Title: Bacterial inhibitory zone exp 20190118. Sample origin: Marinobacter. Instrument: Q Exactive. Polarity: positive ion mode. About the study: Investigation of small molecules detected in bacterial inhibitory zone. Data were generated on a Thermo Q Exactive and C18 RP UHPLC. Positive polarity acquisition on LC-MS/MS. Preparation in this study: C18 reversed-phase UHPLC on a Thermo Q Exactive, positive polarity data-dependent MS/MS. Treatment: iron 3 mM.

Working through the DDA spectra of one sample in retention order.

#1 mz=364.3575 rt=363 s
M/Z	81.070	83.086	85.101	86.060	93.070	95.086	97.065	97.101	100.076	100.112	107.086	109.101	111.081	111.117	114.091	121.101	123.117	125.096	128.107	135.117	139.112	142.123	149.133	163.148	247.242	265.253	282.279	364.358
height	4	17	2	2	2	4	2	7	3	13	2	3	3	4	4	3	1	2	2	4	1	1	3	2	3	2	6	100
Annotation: Assigned ions: 100.112 C6H14N+, 97.101 C7H13+, 83.086 C6H11+. Composition C24H46NO+; not identified further. (p = 0.97)

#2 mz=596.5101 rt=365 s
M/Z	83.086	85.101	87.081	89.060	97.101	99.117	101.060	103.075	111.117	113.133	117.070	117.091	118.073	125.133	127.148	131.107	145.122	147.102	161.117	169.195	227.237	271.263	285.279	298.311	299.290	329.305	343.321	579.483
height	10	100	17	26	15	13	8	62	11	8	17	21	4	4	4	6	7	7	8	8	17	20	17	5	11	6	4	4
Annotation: Main product ions: 285.279 C18H37O2+, 271.263 C17H35O2+, 117.091 C6H13O2+, 103.075 C5H11O2+, 87.081 C5H11O+, 85.101 C6H13+. C32H70NO8+; most likely C32H66O8 as [M+NH4]+. No structure assigned. Class: Organooxygen compounds. (p = 0.98)

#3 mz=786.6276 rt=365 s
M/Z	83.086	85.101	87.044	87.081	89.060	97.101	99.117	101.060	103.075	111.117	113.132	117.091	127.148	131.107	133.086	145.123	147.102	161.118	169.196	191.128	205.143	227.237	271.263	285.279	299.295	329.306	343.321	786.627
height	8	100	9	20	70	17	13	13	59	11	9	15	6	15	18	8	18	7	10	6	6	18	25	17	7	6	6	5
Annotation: Assigned ions: 271.263 C17H35O2+, 103.075 C5H11O2+, 85.101 C6H13+. C41H88NO12+; most likely C41H84O12 as [M+NH4]+. No structure assigned. Class: Organooxygen compounds. (p = 0.96)

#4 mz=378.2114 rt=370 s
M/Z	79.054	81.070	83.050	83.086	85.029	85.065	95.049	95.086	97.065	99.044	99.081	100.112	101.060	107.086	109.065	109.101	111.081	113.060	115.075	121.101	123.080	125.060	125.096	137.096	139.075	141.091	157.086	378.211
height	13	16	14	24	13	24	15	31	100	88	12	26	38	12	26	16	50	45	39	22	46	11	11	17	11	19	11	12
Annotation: Fragment formulas: 113.060 C6H9O2+, 111.081 C7H11O+, 99.044 C5H7O2+, 97.065 C6H9O+. Composition C17H32NO8+; not identified further. (p = 0.95)

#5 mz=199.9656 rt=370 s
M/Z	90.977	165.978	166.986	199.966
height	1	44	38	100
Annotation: C7H6NS3+; most likely C7H5NS3 as [M+H]+. No structure assigned. (p = 0.95).
Structure candidates for C7H5NS3 [M+H]+, most likely first: 31% 2-(disulfanyl)-1,3-benzothiazole, SSc1nc2ccccc2s1; 69% other

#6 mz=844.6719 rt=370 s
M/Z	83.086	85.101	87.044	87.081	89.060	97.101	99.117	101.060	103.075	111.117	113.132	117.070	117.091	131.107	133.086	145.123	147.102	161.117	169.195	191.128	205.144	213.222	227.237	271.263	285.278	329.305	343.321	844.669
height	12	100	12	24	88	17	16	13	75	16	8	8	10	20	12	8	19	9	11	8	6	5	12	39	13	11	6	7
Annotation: Main product ions: 103.075 C5H11O2+, 85.101 C6H13+. C44H94NO13+; most likely C44H90O13 as [M+NH4]+. No structure assigned. Class: Organooxygen compounds. (p = 0.98)

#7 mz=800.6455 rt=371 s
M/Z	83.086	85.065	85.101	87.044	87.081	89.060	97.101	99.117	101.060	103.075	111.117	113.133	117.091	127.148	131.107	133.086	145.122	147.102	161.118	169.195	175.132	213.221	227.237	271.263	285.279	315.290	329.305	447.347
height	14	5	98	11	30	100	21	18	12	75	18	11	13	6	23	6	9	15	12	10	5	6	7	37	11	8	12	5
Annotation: Main product ions: 271.263 C17H35O2+, 103.075 C5H11O2+, 85.101 C6H13+. C42H90NO12+; most likely C42H86O12 as [M+NH4]+. No structure assigned. Class: Organooxygen compounds. (p = 0.97)

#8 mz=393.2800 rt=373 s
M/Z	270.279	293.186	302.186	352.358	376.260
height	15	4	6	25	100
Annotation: Not annotated.

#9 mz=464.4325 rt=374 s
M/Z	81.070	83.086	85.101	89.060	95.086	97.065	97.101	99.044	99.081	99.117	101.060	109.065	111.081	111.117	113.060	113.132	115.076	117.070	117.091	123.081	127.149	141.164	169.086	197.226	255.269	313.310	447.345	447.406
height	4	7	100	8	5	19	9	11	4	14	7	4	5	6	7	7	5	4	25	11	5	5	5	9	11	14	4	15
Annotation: Assigned ions: 117.091 C6H13O2+, 97.065 C6H9O+, 85.101 C6H13+. C26H58NO5+; most likely C26H54O5 as [M+NH4]+. No structure assigned. Class: Organooxygen compounds. (p = 0.93).
Structure candidates for C26H54O5 [M+NH4]+, most likely first: 19% CCCCCCCCCCCCCCOCC(C)OCC(C)OCC(C)OCC(C)O (in silico); 81% other

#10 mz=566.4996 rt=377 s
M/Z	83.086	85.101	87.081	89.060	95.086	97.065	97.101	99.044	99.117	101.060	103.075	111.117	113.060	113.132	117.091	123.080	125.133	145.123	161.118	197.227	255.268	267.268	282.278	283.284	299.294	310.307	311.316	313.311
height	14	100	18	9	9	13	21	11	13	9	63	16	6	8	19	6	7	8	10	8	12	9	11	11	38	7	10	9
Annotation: Main product ions: 299.294 C19H39O2+, 117.091 C6H13O2+, 103.075 C5H11O2+, 97.101 C7H13+, 87.081 C5H11O+, 85.101 C6H13+. C31H68NO7+; most likely C31H64O7 as [M+NH4]+. No structure assigned. Class: Organooxygen compounds. (p = 0.93)

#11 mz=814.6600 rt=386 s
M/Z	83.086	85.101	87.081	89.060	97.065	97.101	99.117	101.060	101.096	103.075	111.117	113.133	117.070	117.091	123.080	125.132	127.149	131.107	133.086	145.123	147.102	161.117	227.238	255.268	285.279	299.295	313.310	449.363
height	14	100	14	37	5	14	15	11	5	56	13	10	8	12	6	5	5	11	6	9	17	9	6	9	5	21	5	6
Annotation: Fragments: 103.075 C5H11O2+, 85.101 C6H13+. C43H92NO12+; most likely C43H88O12 as [M+NH4]+. No structure assigned. Class: Organooxygen compounds. (p = 0.97)

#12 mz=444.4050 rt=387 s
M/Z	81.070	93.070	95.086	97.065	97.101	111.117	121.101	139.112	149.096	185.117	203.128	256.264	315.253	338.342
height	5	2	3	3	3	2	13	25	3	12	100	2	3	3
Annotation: Main product ions: 203.128 C10H19O4+, 139.112 C9H15O+. C26H54NO4+; most likely C26H50O4 as [M+NH4]+. No structure assigned. Class: Fatty Acyls. (p = 0.97).
Structure candidates for C26H50O4 [M+NH4]+, most likely first: 27% Dioctyl sebacate, CCCCCCCCOC(=O)CCCCCCCCC(=O)OCCCCCCCC; 6% dioctan-3-yl decanedioate, CCCCCC(CC)OC(=O)CCCCCCCCC(=O)OC(CC)CCCCC; 5% 10-O-octan-3-yl 1-O-octyl decanedioate, CCCCCCCCOC(=O)CCCCCCCCC(=O)OC(CC)CCCCC; 5% bis (2ethylhexyl) sebacate, CCCCC(CC)COC(=O)CCCCCCCCC(=O)OCC(CC)CCCC; 4% dioctan-2-yl decanedioate, CCCCCCC(C)OC(=O)CCCCCCCCC(=O)OC(C)CCCCCC; 53% other
